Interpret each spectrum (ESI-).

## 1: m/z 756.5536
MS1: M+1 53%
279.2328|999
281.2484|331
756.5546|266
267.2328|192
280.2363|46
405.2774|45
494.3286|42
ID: Likely formula C42H80NO8P ([M-H]-, ion C42H79NO8P-). Estimated probability 0.98. tR 774 s. Collision energy 30.
Peak formulas, by exact mass: 267.2328 C17H31O2-; 279.2328 C18H31O2-; 281.2484 C18H33O2-; 405.2774 C21H42O5P-; 756.5546 C42H79NO8P- (precursor)

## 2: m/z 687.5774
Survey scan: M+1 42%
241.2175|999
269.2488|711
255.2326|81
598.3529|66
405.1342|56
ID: Tentative composition C40H79O8-. Estimated probability 0.80. tR 776 s. Collision energy 30.
Peak formulas, by exact mass: 241.2175 C15H29O2-; 255.2326 C16H31O2-; 269.2488 C17H33O2-

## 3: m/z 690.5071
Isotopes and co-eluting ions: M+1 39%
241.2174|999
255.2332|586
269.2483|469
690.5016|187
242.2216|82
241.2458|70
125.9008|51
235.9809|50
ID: The ion is C37H73NO8P-. Estimated probability 1.00. tR 800 s. Collision energy 30.
Peak formulas, by exact mass: 241.2174 C15H29O2-; 255.2332 C16H31O2-; 269.2483 C17H33O2-; 690.5016 C37H73NO8P- (precursor)

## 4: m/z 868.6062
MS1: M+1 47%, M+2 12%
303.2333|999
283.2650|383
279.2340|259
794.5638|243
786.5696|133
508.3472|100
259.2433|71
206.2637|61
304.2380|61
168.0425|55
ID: Likely formula C46H84NO8P ([M+CH3COO]-, ion C48H87NO10P-). Estimated probability 0.96. tR 811 s. Collision energy 30.
Peak formulas, by exact mass: 168.0425 C4H11NO4P-; 259.2433 C19H31-; 283.2650 C18H35O2-; 303.2333 C20H31O2-

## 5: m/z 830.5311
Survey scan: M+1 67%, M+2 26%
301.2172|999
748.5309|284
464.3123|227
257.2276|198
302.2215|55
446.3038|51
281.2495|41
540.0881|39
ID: Not annotated. tR 826 s. Collision energy 30.

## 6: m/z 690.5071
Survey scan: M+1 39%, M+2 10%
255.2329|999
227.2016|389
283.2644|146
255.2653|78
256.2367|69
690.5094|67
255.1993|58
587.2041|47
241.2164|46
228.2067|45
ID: C37H74NO8P, seen as [M-H]-: PE 16:0_16:0. tR 827 s. Collision energy 30.
Peak formulas, by exact mass: 227.2016 C14H27O2-; 241.2164 C15H29O2-; 255.2329 C16H31O2-; 283.2644 C18H35O2-; 690.5094 C37H73NO8P- (precursor)

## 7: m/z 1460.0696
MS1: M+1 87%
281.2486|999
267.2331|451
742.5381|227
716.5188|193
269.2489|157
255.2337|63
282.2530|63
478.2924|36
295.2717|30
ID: Unassigned. tR 835 s. Collision energy 30.

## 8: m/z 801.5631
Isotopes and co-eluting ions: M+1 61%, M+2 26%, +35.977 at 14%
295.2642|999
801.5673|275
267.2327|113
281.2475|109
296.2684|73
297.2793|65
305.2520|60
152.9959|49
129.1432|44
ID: phosphatidylglycerol (or its isomer BMP); PG 19:1_19:1; C44H83O10P; [M-H]-. tR 841 s. Collision energy 30.
Peak formulas, by exact mass: 152.9959 C3H6O5P-; 267.2327 C17H31O2-; 295.2642 C19H35O2-; 297.2793 C19H37O2-; 801.5673 C44H82O10P- (precursor)

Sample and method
Organism: Caenorhabditis elegans
Mass spectrometer: Thermo Orbitrap ID-X Tribrid
Method: negative mode lipidomics, C18
Time: day 1 adult
Medium: NGM plates with OP50, 51 mM NaCl
Material: whole worms (day 1 adults)
Genotype: osm-8(dr170) mutant
Run details: sample source: C.Elegans tissue
Dataset: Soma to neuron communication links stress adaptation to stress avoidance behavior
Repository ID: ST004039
